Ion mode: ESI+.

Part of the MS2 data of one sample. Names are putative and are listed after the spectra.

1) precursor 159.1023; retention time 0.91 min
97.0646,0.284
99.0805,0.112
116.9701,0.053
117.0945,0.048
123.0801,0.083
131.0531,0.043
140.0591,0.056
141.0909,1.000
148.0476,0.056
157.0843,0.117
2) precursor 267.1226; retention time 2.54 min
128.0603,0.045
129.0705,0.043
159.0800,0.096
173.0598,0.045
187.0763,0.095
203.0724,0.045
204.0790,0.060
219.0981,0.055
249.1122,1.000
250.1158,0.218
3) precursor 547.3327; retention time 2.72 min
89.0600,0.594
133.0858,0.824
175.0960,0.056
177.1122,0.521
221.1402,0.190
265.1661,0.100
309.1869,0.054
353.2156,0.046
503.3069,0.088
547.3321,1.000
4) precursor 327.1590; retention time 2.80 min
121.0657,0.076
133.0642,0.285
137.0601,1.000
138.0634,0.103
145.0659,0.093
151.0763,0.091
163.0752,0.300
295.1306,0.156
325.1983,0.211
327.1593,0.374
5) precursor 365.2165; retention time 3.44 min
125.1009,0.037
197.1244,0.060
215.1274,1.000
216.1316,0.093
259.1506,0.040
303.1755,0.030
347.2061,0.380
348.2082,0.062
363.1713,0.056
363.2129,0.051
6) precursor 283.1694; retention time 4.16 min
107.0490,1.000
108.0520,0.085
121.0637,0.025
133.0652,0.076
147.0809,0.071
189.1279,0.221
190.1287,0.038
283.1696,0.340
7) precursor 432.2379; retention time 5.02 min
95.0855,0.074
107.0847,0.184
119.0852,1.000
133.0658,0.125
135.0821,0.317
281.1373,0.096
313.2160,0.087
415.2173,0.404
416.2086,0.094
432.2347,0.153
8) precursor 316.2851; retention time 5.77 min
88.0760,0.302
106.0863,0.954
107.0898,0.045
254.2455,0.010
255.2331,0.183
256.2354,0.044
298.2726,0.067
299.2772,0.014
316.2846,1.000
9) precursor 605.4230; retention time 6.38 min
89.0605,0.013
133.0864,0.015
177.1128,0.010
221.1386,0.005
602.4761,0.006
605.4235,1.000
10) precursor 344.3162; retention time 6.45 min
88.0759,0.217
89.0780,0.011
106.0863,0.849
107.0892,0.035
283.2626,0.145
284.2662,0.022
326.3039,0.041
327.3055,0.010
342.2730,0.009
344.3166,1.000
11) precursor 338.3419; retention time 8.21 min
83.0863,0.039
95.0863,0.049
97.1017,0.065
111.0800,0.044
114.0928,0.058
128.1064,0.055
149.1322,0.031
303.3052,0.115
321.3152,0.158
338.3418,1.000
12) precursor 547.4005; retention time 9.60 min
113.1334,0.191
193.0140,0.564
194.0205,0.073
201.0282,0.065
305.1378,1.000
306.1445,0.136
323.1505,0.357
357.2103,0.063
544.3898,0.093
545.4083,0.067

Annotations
1 (159.1023): Likely formula C8H14O3 ([M+H]+, ion C8H15O3+).
Annotated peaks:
141.0909 = C8H13O2+ (loss of H2O)
123.0801 = C8H11O+ (loss of 2 H2O)
99.0805 = C6H11O+ (loss of C2H4O2)
97.0646 = C6H9O+ (loss of C2H6O2)
Ranked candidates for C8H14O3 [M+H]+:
7-keto-n-caprylic acid, CC(=O)CCCCCC(=O)O: 0.10
something else: 0.90
2 (267.1226): Likely formula C14H18O5 ([M+H]+, ion C14H19O5+).
Annotated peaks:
249.1122 = C14H17O4+ (loss of H2O)
187.0763 = C12H11O2+ (loss of C2H8O3)
173.0598 = C11H9O2+ (loss of C3H10O3)
159.0800 = C11H11O+
129.0705 = C10H9+
3 (547.3327): Composition C24H51O13+; not identified further. Class: Organooxygen compounds. (p = 0.99).
Annotated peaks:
547.3321 = precursor
503.3069 = C22H47O12+ (loss of C2H4O)
265.1661 = C12H25O6+
177.1122 = C8H17O4+
175.0960 = C8H15O4+
133.0858 = C6H13O3+
89.0600 = C4H9O2+
4 (327.1590): Composition C20H23O4+; not identified further. (p = 1.00).
Annotated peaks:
327.1593 = precursor
163.0752 = C10H11O2+
151.0763 = C9H11O2+
145.0659 = C10H9O+
137.0601 = C8H9O2+
133.0642 = C9H9O+
121.0657 = C8H9O+
Ranked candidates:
Secoisolariciresinol, COc1cc(CC(CO)C(CO)Cc2ccc(O)c(OC)c2)ccc1O as [M+H-2H2O]+: 0.30
COc1ccc2c(c1)CC(C1COc3ccc(OC)cc3C1)CO2 as [M+H]+: 0.03
something else: 0.67
5 (365.2165): Composition C17H33O8+; not identified further. This ion alone may not settle the call.
Annotated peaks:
347.2061 = C17H31O7+ (loss of H2O)
215.1274 = C11H19O4+
6 (283.1694): Composition C19H23O2+; not identified further. (p = 1.00).
Annotated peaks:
283.1696 = precursor
189.1279 = C13H17O+ (loss of C6H6O)
147.0809 = C10H11O+
133.0652 = C9H9O+
107.0490 = C7H7O+
7 (432.2379): Composition C24H34NO6+; not identified further. (p = 0.96).
Annotated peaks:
432.2347 = precursor
416.2086 = C23H30NO6+ (loss of CH4)
313.2160 = C21H29O2+
133.0658 = C9H9O+
119.0852 = C9H11+
107.0847 = C8H11+
95.0855 = C7H11+
8 (316.2851): Composition C18H38NO3+; not identified further. Class: Fatty Acyls.
Annotated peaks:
316.2846 = precursor
255.2331 = C16H31O2+ (loss of C2H7NO)
106.0863 = C4H12NO2+
88.0760 = C4H10NO+
9 (605.4230): Polidocanol, CCCCCCCCCCCCOCCOCCOCCOCCOCCOCCOCCOCCOCCO or a close isomer (C30H62O10, [M+Na]+). Class: Organooxygen compounds.
Annotated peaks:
605.4235 = precursor
221.1386 = C10H21O5+
177.1128 = C8H17O4+
133.0864 = C6H13O3+
89.0605 = C4H9O2+
Ranked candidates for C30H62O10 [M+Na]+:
Polidocanol, CCCCCCCCCCCCOCCOCCOCCOCCOCCOCCOCCOCCOCCO: 0.96
something else: 0.04
10 (344.3162): Composition C20H42NO3+; not identified further. Class: Fatty Acyls.
Annotated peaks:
344.3166 = precursor
283.2626 = C18H35O2+ (loss of C2H7NO)
106.0863 = C4H12NO2+
88.0759 = C4H10NO+
11 (338.3419): Likely formula C22H43NO ([M+H]+, ion C22H44NO+). Class: Fatty Acyls. (p = 0.97).
Annotated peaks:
338.3418 = precursor
321.3152 = C22H41O+ (loss of NH3)
303.3052 = C22H39+ (loss of H2O + NH3)
149.1322 = C11H17+
128.1064 = C7H14NO+
111.0800 = C7H11O+
97.1017 = C7H13+
95.0863 = C7H11+
83.0863 = C6H11+
12 (547.4005): Likely formula C33H54O6 ([M+H]+, ion C33H55O6+). Class: Benzene and substituted derivatives. (p = 0.94).
Annotated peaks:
323.1505 = C17H23O6+
305.1378 = C17H21O5+
193.0140 = C9H5O5+
113.1334 = C8H17+
Ranked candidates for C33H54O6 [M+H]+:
Tris(2-ethylhexyl)trimellitate, CCCCC(CC)COC(=O)c1ccc(C(=O)OCC(CC)CCCC)c(C(=O)OCC(CC)CCCC)c1: 0.30
trioctyl benzene-1,2,4-tricarboxylate, CCCCCCCCOC(=O)c1ccc(C(=O)OCCCCCCCC)c(C(=O)OCCCCCCCC)c1: 0.24
CCCCCC(C)COC(=O)c1ccc(C(=O)OCCC(C)CCCC)c(C(=O)OCCCCC(C)CC)c1: 0.03
something else: 0.43
